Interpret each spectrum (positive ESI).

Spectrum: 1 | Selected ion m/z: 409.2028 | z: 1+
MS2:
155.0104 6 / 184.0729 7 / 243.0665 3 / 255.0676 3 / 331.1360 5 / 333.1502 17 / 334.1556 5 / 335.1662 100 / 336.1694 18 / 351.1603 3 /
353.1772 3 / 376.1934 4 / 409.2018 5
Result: No annotation. It comes off at 508 s.

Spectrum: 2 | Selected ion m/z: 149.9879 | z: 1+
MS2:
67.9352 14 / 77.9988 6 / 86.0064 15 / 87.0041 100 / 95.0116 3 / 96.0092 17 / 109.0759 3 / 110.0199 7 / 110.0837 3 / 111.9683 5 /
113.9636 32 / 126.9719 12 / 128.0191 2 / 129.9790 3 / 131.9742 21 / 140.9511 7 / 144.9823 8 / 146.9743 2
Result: Not annotated. It comes off at 509 s.

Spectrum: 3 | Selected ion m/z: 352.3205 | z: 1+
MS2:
57.0704 30 "C4H9+" / 67.0545 48 "C5H7+" / 69.0702 20 "C5H9+" / 71.0858 17 "C5H11+" / 81.0700 92 "C6H9+" / 83.0856 22 "C6H11+" / 95.0855 100 "C7H11+" / 97.1012 21 "C7H13+" / 109.1011 71 "C8H13+" / 123.1167 34 "C9H15+" /
141.1275 16 "C9H17O+" / 184.0732 53 / 264.2679 31 "C18H34N+ (C4H8O2 lost)" / 305.9158 15 / 306.9064 26 / 317.2828 18 "C22H37O+ (H2O + NH3 lost)" / 335.2940 93 "C22H39O2+ (NH3 lost)" / 352.3205 18 "C22H42NO2+ precursor"
Result: C22H42NO2+ fits the precursor and fragments; [M+H]+ of C22H41NO2. Structure not assigned. It comes off at 510 s.

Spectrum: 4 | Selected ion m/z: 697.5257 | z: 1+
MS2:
86.0964 57 "C5H12N+" / 146.9817 42 "C2H5NaO4P+" / 184.0735 7 / 247.1861 5 / 315.3286 5 / 354.9228 5 / 514.4588 100 "C32H61NNaO2+" / 515.4620 24 / 638.4551 59 / 639.4561 10 /
697.5270 17 "C37H75N2NaO6P+ precursor"
Result: [M+Na]+ of SM 32:1;O2, C37H75N2O6P. Estimated probability 0.98. It comes off at 511 s.

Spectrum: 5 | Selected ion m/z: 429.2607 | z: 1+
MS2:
57.0703 9 "C4H9+" / 67.0544 4 "C5H7+" / 69.0338 8 "C4H5O+" / 71.0858 10 "C5H11+" / 81.0701 6 "C6H9+" / 83.0856 3 "C6H11+" / 85.1012 7 "C6H13+" / 95.0854 11 "C7H11+" / 97.1011 7 "C7H13+" / 109.1012 6 "C8H13+" /
123.1167 3 "C9H15+" / 127.0389 8 "C6H7O3+" / 169.1198 8 "C8H18NaO2+" / 189.0159 6 "C8H6NaO4+" / 267.2678 5 "C18H35O+" / 301.1396 8 "C16H22NaO4+" / 317.1360 10 "C16H22NaO5+" / 429.2609 100 "C24H38NaO5+ precursor"
Result: Ion C24H38NaO5+, likely [M+Na]+ of C24H38O5; structure open. Estimated probability 0.96. It comes off at 512 s.

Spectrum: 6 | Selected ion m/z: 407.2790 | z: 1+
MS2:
57.0703 11 "C4H9+" / 69.0702 20 "C5H9+" / 71.0858 14 "C5H11+" / 86.0965 3 / 90.9766 2 / 111.1167 9 "C8H15+" / 129.1272 5 "C8H17O+" / 149.0233 100 "C8H5O3+" / 150.0267 5 / 167.0339 10 "C8H7O4+" /
184.0732 12 "C9H12O4+•" / 262.2527 2 / 264.2678 3 / 389.3417 3
Result: Ion formula C24H39O5+; adduct and structure open. Class: Benzene and substituted derivatives. Estimated probability 0.99. It comes off at 512 s.

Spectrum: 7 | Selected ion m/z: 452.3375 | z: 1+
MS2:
57.0704 21 "C4H9+" / 60.0812 9 "C3H10N+" / 69.0701 25 "C5H9+" / 71.0857 27 "C5H11+" / 81.0700 8 "C6H9+" / 85.0284 55 "C4H5O2+" / 90.9766 6 / 95.0853 11 "C7H11+" / 97.1011 6 "C7H13+" / 109.1012 6 "C8H13+" /
111.1167 9 "C8H15+" / 129.1273 9 "C8H17O+" / 142.1744 6 / 149.0232 100 "C8H5O3+" / 167.0338 25 "C8H7O4+" / 416.3641 6 / 446.1042 6 / 447.3497 8
Result: CAR 19:3;O, C26H45NO5, [M+H]+; acylcarnitine by its class-specific fragments. It comes off at 512 s.

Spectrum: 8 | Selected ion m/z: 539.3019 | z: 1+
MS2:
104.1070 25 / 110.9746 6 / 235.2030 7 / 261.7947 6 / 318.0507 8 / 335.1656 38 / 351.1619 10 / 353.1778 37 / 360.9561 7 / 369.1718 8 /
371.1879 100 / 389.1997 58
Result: Unassigned. It comes off at 514 s.

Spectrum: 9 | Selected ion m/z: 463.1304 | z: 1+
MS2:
73.0471 4 / 91.0571 22 "C4H11S+" / 167.0552 26 / 184.0736 3 / 223.0635 68 / 224.0636 5 / 225.0427 60 / 226.0427 3 / 227.0222 4 / 281.0504 5 /
283.0302 5 / 285.0100 14 / 297.0815 4 "C20H10FN2+" / 299.0606 100 "C16H13NO3S+•" / 300.0603 12 / 355.0682 16 "C19H10F3N2O2+" / 371.0962 3 / 447.3497 4
Result: Ion formula C23H22F3N2O3S+; adduct and structure open. Estimated probability 0.99. It comes off at 517 s.

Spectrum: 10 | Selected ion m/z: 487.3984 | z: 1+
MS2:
57.0704 13 "C4H9+" / 69.0701 34 "C5H9+" / 81.0700 18 "C6H9+" / 83.0855 20 "C6H11+" / 93.0699 7 "C7H9+" / 95.0855 24 "C7H11+" / 97.0647 8 "C6H9O+" / 97.1012 17 "C7H13+" / 107.0854 16 "C8H11+" / 109.1012 18 "C8H13+" /
111.1167 13 "C8H15+" / 135.1166 54 "C10H15+" / 153.1273 100 "C10H17O+" / 171.1379 42 "C10H19O2+" / 245.2266 7 "C18H29+" / 263.2367 14 "C18H31O+" / 281.2483 5 "C18H33O2+" / 299.2572 7 "C18H35O3+"
Result: Ion C28H55O6+, likely [M+H]+ of C28H54O6; structure open. Class: Fatty Acyls. Estimated probability 0.95. It comes off at 520 s.
Candidates for C28H54O6 [M+H]+, with the chance of each: CCCCCCCCC(O)C(CCCCCCCC(=O)O)OC(=O)CC(C)CCCC(C)(C)O, p=14% | CCCCCCCCC(OC(=O)CC(C)CCCC(C)(C)O)C(O)CCCCCCCC(=O)O, p=8% | other, p=78%

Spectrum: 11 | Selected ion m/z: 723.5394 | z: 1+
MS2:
71.0733 2 / 81.0697 3 / 86.0965 72 "C5H12N+" / 95.0857 3 / 146.9816 50 "C2H5NaO4P+" / 262.2524 3 / 280.2647 3 / 369.7416 2 / 500.4816 4 / 505.3022 2 /
540.3900 3 / 540.4739 100 "C34H63NNaO2+" / 541.4778 18 / 664.3543 2 / 664.4680 52 "C36H68NNaO6P+ (C3H9N lost)" / 665.4675 9 / 723.5400 15 "C39H77N2NaO6P+ precursor"
Result: Ion C39H77N2NaO6P+, likely [M+Na]+ of C39H77N2O6P; structure open. Class: Sphingolipids. Estimated probability 0.98. It comes off at 523 s.

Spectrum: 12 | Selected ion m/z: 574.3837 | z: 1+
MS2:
81.0696 6 "C6H9+" / 86.0967 15 "C5H12N+" / 104.1070 100 "C5H14NO+" / 139.8152 4 / 146.9820 15 "C2H5NaO4P+" / 196.0038 4 / 197.9300 4 / 287.2321 4 / 329.3157 4 / 369.3391 9 /
515.3113 53 "C25H49NaO7P+ (C3H9N lost)" / 574.3907 14 "C28H58NNaO7P+ precursor"
Result: Ion C28H58NNaO7P+, likely [M+Na]+ of C28H58NO7P; structure open. Class: Glycerophospholipids. Estimated probability 0.98. It comes off at 523 s.

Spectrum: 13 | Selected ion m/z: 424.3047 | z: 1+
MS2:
57.0703 13 "C4H9+" / 69.0701 3 / 71.0857 19 "C5H11+" / 90.9766 8 / 109.1011 2 / 127.1118 3 / 149.0233 100 "C8H5O3+" / 167.0335 19 "C8H7O4+" / 181.7941 2 / 302.0283 2
Result: Ion C24H42NO5+, likely [M+NH4]+ of C24H38O5; structure open. Class: Benzene and substituted derivatives. Estimated probability 0.97. It comes off at 524 s.

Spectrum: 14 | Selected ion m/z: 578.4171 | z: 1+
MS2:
60.0812 2 / 86.0965 19 "C5H12N+" / 104.1069 87 "C5H14NO+" / 124.9997 6 "C2H6O4P+" / 184.0732 100 "C5H15NO4P+" / 578.4193 14 "C30H61NO7P+ precursor"
Result: [M+H]+ of LPC 22:1, C30H60NO7P (rule-based lipid annotation). Double-bond position and branching are not determined. It comes off at 524 s.

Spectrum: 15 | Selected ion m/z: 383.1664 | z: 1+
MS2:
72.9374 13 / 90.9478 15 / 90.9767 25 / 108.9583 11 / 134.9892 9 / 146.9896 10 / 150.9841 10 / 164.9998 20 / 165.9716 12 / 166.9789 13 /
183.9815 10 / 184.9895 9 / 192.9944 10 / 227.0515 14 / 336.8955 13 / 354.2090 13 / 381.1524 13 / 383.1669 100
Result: Unknown. It comes off at 527 s.

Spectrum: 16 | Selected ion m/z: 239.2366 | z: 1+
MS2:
52.0296 2 / 55.0548 13 "C4H7+" / 57.0703 100 "C4H9+" / 67.0546 26 "C5H7+" / 69.0702 7 "C5H9+" / 71.0858 69 "C5H11+" / 81.0701 43 "C6H9+" / 83.0855 21 "C6H11+" / 85.1012 30 "C6H13+" / 89.0598 26 /
95.0855 56 "C7H11+" / 97.1010 8 "C7H13+" / 109.1013 15 "C8H13+" / 123.1168 7 "C9H15+" / 133.0860 6 / 157.9737 4 / 221.1965 3
Result: Ion formula C16H31O+; adduct and structure open. Class: Fatty Acyls. Estimated probability 1.00. It comes off at 528 s.

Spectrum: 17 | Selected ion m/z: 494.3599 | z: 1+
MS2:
67.0548 8 "C5H7+" / 71.0860 8 "C5H11+" / 80.9407 6 / 81.0699 7 "C6H9+" / 95.0850 7 "C7H11+" / 104.1073 6 "C5H14NO+" / 184.0730 8 "C5H15NO4P+" / 197.9546 7 / 222.0099 7 / 250.3059 7 /
322.3458 100 "C22H44N+" / 323.3502 8 / 340.3578 37 "C22H46NO+" / 476.3455 11 / 494.3529 8
Result: [M+H]+ of LPE O-20:1, C25H52NO6P. Estimated probability 0.92. It comes off at 529 s.

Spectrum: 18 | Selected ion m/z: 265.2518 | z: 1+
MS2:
55.0550 11 "C4H7+" / 57.0704 13 "C4H9+" / 67.0546 28 "C5H7+" / 69.0703 40 "C5H9+" / 81.0700 30 "C6H9+" / 83.0857 30 "C6H11+" / 93.0696 9 "C7H9+" / 95.0855 31 "C7H11+" / 97.1009 15 "C7H13+" / 107.0858 7 "C8H11+" /
109.1012 11 "C8H13+" / 111.1164 9 "C8H15+" / 121.1012 29 "C9H13+" / 123.1172 8 "C9H15+" / 135.1168 34 "C10H15+" / 149.1325 14 "C11H17+" / 247.2407 8 / 265.2522 100 "C18H33O+ precursor"
Result: Ion formula C18H33O+; adduct and structure open. Class: Fatty Acyls. Estimated probability 1.00. It comes off at 530 s.

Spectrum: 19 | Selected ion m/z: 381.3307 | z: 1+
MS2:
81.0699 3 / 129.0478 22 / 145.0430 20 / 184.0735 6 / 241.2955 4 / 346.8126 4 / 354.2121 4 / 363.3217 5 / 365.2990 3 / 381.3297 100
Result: Unknown. It comes off at 533 s.

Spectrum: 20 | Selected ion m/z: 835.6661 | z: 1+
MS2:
67.0547 3 / 71.0732 9 / 79.0543 2 / 81.0699 2 / 86.0965 100 "C5H12N+" / 87.0997 2 / 104.1071 3 / 146.9817 85 "C2H5NaO4P+" / 184.0738 10 / 612.6062 7 /
652.6014 94 / 653.6051 20 / 776.5933 51 "C44H84NNaO6P+ (C3H9N lost)" / 777.5953 8 / 835.6621 15 "C47H93N2NaO6P+ precursor"
Result: [M+Na]+ of SM 42:2;O2, C47H93N2O6P. Estimated probability 0.93. It comes off at 535 s.

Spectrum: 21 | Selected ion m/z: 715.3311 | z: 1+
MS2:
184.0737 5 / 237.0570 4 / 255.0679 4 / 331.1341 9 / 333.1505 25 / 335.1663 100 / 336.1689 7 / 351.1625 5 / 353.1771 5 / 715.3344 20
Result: No confident match or formula. It comes off at 536 s.

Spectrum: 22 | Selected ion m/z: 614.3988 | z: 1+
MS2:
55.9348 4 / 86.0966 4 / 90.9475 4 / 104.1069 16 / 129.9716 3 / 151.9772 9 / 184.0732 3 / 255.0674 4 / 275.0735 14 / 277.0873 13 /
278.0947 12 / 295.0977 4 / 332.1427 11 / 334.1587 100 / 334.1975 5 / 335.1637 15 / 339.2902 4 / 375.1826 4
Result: Unassigned. It comes off at 537 s.

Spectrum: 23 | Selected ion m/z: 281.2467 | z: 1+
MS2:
55.0547 31 "C4H7+" / 57.0704 42 "C4H9+" / 67.0544 29 "C5H7+" / 69.0701 99 "C5H9+" / 71.0858 35 "C5H11+" / 81.0700 75 "C6H9+" / 83.0856 100 "C6H11+" / 95.0855 72 "C7H11+" / 97.1011 72 "C7H13+" / 107.0856 23 "C8H11+" /
109.1012 47 "C8H13+" / 111.1169 32 "C8H15+" / 121.1013 21 "C9H13+" / 123.1169 23 "C9H15+" / 133.1009 32 "C10H13+" / 147.1170 22 "C11H15+" / 161.1328 29 / 245.2258 31 "C18H29+ (2 H2O lost)"
Result: Ion formula C18H33O2+; adduct and structure open. Class: Fatty Acyls. Estimated probability 1.00. It comes off at 546 s.

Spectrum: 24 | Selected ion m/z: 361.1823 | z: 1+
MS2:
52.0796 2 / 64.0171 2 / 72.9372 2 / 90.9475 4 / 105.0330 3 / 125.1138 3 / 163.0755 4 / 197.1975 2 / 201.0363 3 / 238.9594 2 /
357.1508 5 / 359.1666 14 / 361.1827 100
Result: No annotation. It comes off at 549 s.

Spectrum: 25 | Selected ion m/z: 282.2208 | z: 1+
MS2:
50.9221 1 / 55.0548 1 "C4H7+" / 57.0702 1 "C4H9+" / 69.0703 2 "C5H9+" / 95.0858 1 "C7H11+" / 97.1010 1 "C7H13+" / 109.1012 1 "C8H13+" / 134.0962 11 "C9H12N+" / 168.1538 1 / 208.8855 1 /
211.1355 1 "C15H17N+•" / 231.8991 2 / 236.8780 2 / 259.8924 1 / 282.2210 100 "C20H28N+ precursor"
Result: Ion formula C20H28N+; adduct and structure open. Estimated probability 1.00. It comes off at 551 s.
Candidates for C20H27N [M+H]+, with the chance of each: DBDPA, CC(C)(C)c1ccc(Nc2ccc(C(C)(C)C)cc2)cc1, p=9% | N-phenyl-4-(2,4,4-trimethylpentan-2-yl)aniline, CC(C)(C)CC(C)(C)c1ccc(Nc2ccccc2)cc1, p=5% | other, p=86%

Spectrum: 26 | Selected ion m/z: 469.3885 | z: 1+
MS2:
55.0548 19 "C4H7+" / 57.0703 35 "C4H9+" / 67.0546 17 "C5H7+" / 69.0702 48 "C5H9+" / 81.0700 44 "C6H9+" / 83.0856 38 "C6H11+" / 85.0285 48 "C4H5O2+" / 93.0700 18 "C7H9+" / 95.0856 46 "C7H11+" / 97.1012 41 "C7H13+" /
107.0855 19 "C8H11+" / 109.1012 45 "C8H13+" / 121.1012 24 "C9H13+" / 135.1170 20 "C10H15+" / 161.1324 18 "C12H17+" / 291.2315 19 / 415.3569 100 / 433.3669 37
Result: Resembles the [M+H]+ spectrum of MG 24:1 (m/z 441.3938); the precursor differs by +CO. Formula C28H52O5, [M+H]+. The link is tentative. It comes off at 553 s.

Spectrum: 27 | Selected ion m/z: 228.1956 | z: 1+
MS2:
55.0547 19 "C4H7+" / 67.0545 28 "C5H7+" / 69.0701 20 "C5H9+" / 81.0701 50 "C6H9+" / 83.0856 43 "C6H11+" / 95.0855 100 "C7H11+" / 97.1012 33 "C7H13+" / 109.1011 64 "C8H13+" / 118.9675 15 / 119.0853 14 "C9H11+" /
119.9751 36 / 128.9504 14 / 133.1013 23 "C10H13+ (C3H13NO2 lost)" / 163.9406 31 / 163.9648 44 / 175.1481 60 "C13H19+ (2 H2O + NH3 lost)" / 181.9510 28 / 193.1590 26 "C13H21O+ (H2O + NH3 lost)"
Result: Ion formula C13H26NO2+; adduct and structure open. Estimated probability 1.00. It comes off at 557 s.

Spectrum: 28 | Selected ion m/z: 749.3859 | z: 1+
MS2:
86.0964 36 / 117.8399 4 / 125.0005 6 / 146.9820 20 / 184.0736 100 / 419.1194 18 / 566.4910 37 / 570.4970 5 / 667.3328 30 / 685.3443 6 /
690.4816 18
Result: Unknown. It comes off at 557 s.

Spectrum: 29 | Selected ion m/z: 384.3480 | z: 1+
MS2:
57.0704 23 "C4H9+" / 69.0702 35 "C5H9+" / 71.0857 17 "C5H11+" / 81.0700 29 "C6H9+" / 83.0856 48 "C6H11+" / 95.0857 24 "C7H11+" / 97.0649 14 "C6H9O+" / 97.1012 45 "C7H13+" / 100.0756 16 "C5H10NO+" / 109.1010 23 "C8H13+" /
111.1167 18 "C8H15+" / 121.1016 17 "C9H13+" / 135.1167 21 "C10H15+" / 149.1329 17 "C11H17+" / 303.3036 24 "C22H39+ (CH7NO3 lost)" / 321.3152 33 "C22H41O+ (CH5NO2 lost)" / 338.3415 100 "C22H44NO+ (CH2O2 lost)" / 339.3450 15
Result: Ion C23H46NO3+, likely [M+H]+ of C23H45NO3; structure open. Estimated probability 0.98. It comes off at 561 s.

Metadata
Organism or sample type: Homo sapiens
Mass spectrometer: Q Exactive
Dose: dilution factor 1
Material: serum (NIST SRM 1950)
Extract: 80% ethanol
Method: Kinetex 1.7 um C18
Data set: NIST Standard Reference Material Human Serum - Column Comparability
